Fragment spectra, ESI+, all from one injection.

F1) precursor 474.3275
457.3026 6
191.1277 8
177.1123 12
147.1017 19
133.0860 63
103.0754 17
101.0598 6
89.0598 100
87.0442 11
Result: Likely formula C21H44O10 ([M+NH4]+, ion C21H48NO10+). Retention time: 5.2 min.
Ranked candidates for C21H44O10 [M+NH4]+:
CCOCCOCCOCCOCCOCCOCCOCCOCCOCCOC: 0.12
other: 0.88
Assigned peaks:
457.3026 C21H45O10+ (NH3 lost)
191.1277 C9H19O4+
177.1123 C8H17O4+
147.1017 C7H15O3+
133.0860 C6H13O3+
103.0754 C5H11O2+
101.0598 C5H9O2+
89.0598 C4H9O2+
87.0442 C4H7O2+

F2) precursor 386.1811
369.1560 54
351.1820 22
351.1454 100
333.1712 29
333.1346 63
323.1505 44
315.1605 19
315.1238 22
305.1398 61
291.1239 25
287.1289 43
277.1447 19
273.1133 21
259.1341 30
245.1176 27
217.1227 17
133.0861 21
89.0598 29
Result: Likely formula C18H24O8 ([M+NH4]+, ion C18H28NO8+). Retention time: 5.2 min.
Assigned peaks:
369.1560 C18H25O8+ (NH3 lost)
351.1454 C18H23O7+ (H2O + NH3 lost)
333.1346 C18H21O6+ (2 H2O + NH3 lost)
323.1505 C17H23O6+ (CH5NO2 lost)
315.1238 C18H19O5+ (H9NO3 lost)
305.1398 C17H21O5+ (CH7NO3 lost)
291.1239 C16H19O5+ (C2H9NO3 lost)
287.1289 C17H19O4+ (CH9NO4 lost)
277.1447 C16H21O4+
273.1133 C16H17O4+
259.1341 C16H19O3+
245.1176 C15H17O3+
217.1227 C14H17O2+
133.0861 C6H13O3+
89.0598 C4H9O2+

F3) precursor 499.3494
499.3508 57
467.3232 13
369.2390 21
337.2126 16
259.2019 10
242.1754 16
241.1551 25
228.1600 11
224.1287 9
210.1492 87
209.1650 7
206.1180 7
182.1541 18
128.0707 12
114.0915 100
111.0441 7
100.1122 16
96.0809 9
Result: Likely formula C25H46N4O6 ([M+H]+, ion C25H47N4O6+). Class: Fatty Acyls. Retention time: 5.2 min.
Assigned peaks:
499.3508 precursor
467.3232 C24H43N4O5+ (CH4O lost)
369.2390 C19H33N2O5+
337.2126 C18H29N2O4+
259.2019 C13H27N2O3+
242.1754 C13H24NO3+
241.1551 C12H21N2O3+
228.1600 C12H22NO3+
224.1287 C12H18NO3+
210.1492 C12H20NO2+
209.1650 C12H21N2O+
206.1180 C12H16NO2+
182.1541 C11H20NO+
128.0707 C6H10NO2+
114.0915 C6H12NO+
111.0441 C6H7O2+
100.1122 C6H14N+
96.0809 C6H10N+

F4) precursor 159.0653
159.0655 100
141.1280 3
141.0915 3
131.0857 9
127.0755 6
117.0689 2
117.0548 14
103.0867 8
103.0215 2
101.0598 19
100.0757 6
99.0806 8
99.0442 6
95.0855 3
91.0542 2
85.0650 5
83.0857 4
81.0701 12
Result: Ion formula C7H11O4+; adduct and structure open. May be an in-source fragment. Retention time: 5.2 min.
Assigned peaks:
159.0655 precursor
117.0548 C5H9O3+ (C2H2O lost)
101.0598 C5H9O2+ (C2H2O2 lost)
99.0442 C5H7O2+ (C2H4O2 lost)
85.0650 C5H9O+ (C2H2O3 lost)
81.0701 C6H9+ (CH2O4 lost)

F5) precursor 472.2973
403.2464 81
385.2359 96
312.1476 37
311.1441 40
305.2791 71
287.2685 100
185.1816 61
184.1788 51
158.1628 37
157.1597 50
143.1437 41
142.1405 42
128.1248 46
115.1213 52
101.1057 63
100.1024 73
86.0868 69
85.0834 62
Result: No annotation. Retention time: 5.2 min.

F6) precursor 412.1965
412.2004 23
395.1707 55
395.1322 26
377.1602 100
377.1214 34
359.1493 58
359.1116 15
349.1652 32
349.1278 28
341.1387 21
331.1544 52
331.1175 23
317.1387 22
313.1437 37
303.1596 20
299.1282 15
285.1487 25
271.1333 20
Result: Likely formula C20H26O8 ([M+NH4]+, ion C20H30NO8+). Retention time: 5.2 min.
Assigned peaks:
412.2004 precursor
395.1707 C20H27O8+ (NH3 lost)
377.1602 C20H25O7+ (H2O + NH3 lost)
359.1493 C20H23O6+ (2 H2O + NH3 lost)
349.1652 C19H25O6+ (CH5NO2 lost)
349.1278 C18H21O7+ (C2H9NO lost)
341.1387 C20H21O5+ (H9NO3 lost)
331.1544 C19H23O5+ (CH7NO3 lost)
331.1175 C18H19O6+ (C2H11NO2 lost)
317.1387 C18H21O5+ (C2H9NO3 lost)
313.1437 C19H21O4+ (CH9NO4 lost)
303.1596 C18H23O4+
299.1282 C18H19O4+
285.1487 C18H21O3+
271.1333 C17H19O3+

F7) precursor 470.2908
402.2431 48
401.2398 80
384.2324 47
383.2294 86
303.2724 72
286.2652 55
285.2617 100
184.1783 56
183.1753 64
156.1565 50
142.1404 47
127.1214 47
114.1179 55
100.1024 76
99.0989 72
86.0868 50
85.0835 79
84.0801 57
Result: Unknown. Retention time: 5.2 min.

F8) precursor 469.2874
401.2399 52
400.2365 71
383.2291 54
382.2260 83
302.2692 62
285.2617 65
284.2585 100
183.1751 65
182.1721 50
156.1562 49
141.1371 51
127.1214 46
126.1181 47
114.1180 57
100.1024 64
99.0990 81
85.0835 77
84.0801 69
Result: No confident match or formula. Retention time: 5.2 min.

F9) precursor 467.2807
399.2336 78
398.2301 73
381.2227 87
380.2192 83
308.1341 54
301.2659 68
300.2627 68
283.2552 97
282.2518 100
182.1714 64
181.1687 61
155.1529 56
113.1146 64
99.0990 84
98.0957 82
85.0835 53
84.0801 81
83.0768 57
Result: Not annotated. Retention time: 5.2 min.

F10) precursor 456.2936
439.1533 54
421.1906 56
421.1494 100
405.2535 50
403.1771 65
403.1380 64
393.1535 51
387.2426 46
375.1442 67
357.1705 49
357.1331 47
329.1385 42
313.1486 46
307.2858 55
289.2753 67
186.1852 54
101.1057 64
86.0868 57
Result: Not annotated. Retention time: 5.2 min.

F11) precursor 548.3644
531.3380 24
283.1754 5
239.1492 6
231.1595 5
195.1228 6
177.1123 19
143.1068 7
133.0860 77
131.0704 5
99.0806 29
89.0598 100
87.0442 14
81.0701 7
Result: Likely formula C24H50O12 ([M+NH4]+, ion C24H54NO12+). Class: Organooxygen compounds. Retention time: 5.3 min.
Assigned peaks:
531.3380 C24H51O12+ (NH3 lost)
283.1754 C12H27O7+
239.1492 C10H23O6+
231.1595 C12H23O4+
195.1228 C8H19O5+
177.1123 C8H17O4+
143.1068 C8H15O2+
133.0860 C6H13O3+
131.0704 C6H11O3+
99.0806 C6H11O+
89.0598 C4H9O2+
87.0442 C4H7O2+
81.0701 C6H9+

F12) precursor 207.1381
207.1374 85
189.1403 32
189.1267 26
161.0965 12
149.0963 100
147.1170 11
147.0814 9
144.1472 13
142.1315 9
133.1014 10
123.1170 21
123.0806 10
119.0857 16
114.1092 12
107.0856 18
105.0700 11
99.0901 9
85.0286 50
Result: Ion formula C13H19O2+; adduct and structure open. Retention time: 5.3 min.
Ranked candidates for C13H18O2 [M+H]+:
CC1=C(C(=O)C=CCO)C(C)(C)CC=C1: 0.16
CC(=O)C=C(O)C1=C(C)C=CCC1(C)C: 0.09
other: 0.75
Assigned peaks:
207.1374 precursor
189.1267 C13H17O+ (H2O lost)
161.0965 C11H13O+ (C2H6O lost)
149.0963 C10H13O+ (C3H6O lost)
147.1170 C11H15+ (C2H4O2 lost)
147.0814 C10H11O+ (C3H8O lost)
133.1014 C10H13+ (C3H6O2 lost)
123.1170 C9H15+ (C4H4O2 lost)
123.0806 C8H11O+ (C5H8O lost)
119.0857 C9H11+ (C4H8O2 lost)
107.0856 C8H11+
105.0700 C8H9+
85.0286 C4H5O2+

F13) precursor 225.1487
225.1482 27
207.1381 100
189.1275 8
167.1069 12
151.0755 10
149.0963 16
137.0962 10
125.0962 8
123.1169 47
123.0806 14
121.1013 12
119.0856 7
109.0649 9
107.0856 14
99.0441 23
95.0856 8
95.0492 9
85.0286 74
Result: Ion formula C13H21O3+; adduct and structure open. Retention time: 5.3 min.
Assigned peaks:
225.1482 precursor
207.1381 C13H19O2+ (H2O lost)
189.1275 C13H17O+ (2 H2O lost)
167.1069 C10H15O2+ (C3H6O lost)
151.0755 C9H11O2+ (C4H10O lost)
149.0963 C10H13O+ (C3H8O2 lost)
137.0962 C9H13O+ (C4H8O2 lost)
125.0962 C8H13O+
123.1169 C9H15+
123.0806 C8H11O+
121.1013 C9H13+
119.0856 C9H11+
109.0649 C7H9O+
107.0856 C8H11+
99.0441 C5H7O2+
95.0856 C7H11+
95.0492 C6H7O+
85.0286 C4H5O2+

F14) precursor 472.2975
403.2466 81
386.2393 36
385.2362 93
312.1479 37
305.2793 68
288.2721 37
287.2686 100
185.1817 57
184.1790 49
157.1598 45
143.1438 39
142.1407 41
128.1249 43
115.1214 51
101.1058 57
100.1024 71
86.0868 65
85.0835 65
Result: Not annotated. Retention time: 5.3 min.

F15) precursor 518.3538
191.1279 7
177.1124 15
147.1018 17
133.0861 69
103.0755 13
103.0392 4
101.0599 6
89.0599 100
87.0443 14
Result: Likely formula C23H48O11 ([M+NH4]+, ion C23H52NO11+). Class: Organooxygen compounds. Retention time: 5.3 min.
Assigned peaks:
191.1279 C9H19O4+
177.1124 C8H17O4+
147.1018 C7H15O3+
133.0861 C6H13O3+
103.0755 C5H11O2+
103.0392 C4H7O3+
101.0599 C5H9O2+
89.0599 C4H9O2+
87.0443 C4H7O2+

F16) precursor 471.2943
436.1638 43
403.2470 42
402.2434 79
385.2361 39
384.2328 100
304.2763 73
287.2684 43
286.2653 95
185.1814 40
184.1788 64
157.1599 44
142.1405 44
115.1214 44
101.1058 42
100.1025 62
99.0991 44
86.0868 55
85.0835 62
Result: No confident match or formula. Retention time: 5.3 min.

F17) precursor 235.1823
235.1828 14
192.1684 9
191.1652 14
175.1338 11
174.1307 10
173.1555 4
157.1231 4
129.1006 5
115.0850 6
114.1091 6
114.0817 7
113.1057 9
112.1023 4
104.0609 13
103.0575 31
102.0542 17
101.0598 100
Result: Unknown. Retention time: 5.3 min.

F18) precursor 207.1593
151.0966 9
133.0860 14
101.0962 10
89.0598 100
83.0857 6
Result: Ion formula C10H23O4+; adduct and structure open. Class: Organooxygen compounds. Retention time: 5.4 min.
Assigned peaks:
151.0966 C6H15O4+ (C4H8 lost)
133.0860 C6H13O3+ (C4H10O lost)
101.0962 C6H13O+
89.0598 C4H9O2+
83.0857 C6H11+

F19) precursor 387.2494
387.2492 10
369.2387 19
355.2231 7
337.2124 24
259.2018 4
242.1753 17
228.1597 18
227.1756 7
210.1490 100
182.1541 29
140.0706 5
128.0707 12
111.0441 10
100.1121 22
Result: Likely formula C19H34N2O6 ([M+H]+, ion C19H35N2O6+). Retention time: 5.4 min.
Assigned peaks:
387.2492 precursor
369.2387 C19H33N2O5+ (H2O lost)
355.2231 C18H31N2O5+ (CH4O lost)
337.2124 C18H29N2O4+ (CH6O2 lost)
259.2018 C13H27N2O3+
242.1753 C13H24NO3+
228.1597 C12H22NO3+
227.1756 C12H23N2O2+
210.1490 C12H20NO2+
182.1541 C11H20NO+
140.0706 C7H10NO2+
128.0707 C6H10NO2+
111.0441 C6H7O2+
100.1121 C6H14N+

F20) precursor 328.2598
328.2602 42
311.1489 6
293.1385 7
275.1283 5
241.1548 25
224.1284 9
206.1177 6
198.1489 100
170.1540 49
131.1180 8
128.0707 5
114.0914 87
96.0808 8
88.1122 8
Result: Likely formula C17H33N3O3 ([M+H]+, ion C17H34N3O3+). Retention time: 5.4 min.
Assigned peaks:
328.2602 precursor
241.1548 C12H21N2O3+ (C5H13N lost)
198.1489 C11H20NO2+
170.1540 C10H20NO+
131.1180 C6H15N2O+
128.0707 C6H10NO2+
114.0914 C6H12NO+
96.0808 C6H10N+
88.1122 C5H14N+

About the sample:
Source given for the study: environmental samples
Acquired on: Q Exactive
Study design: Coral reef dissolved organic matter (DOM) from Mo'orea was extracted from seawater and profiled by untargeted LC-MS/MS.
Method: Q Exactive LC-MS/MS, PPL extract
Setting: coral reef, Mo'orea
Material: seawater DOM (PPL extract)
Data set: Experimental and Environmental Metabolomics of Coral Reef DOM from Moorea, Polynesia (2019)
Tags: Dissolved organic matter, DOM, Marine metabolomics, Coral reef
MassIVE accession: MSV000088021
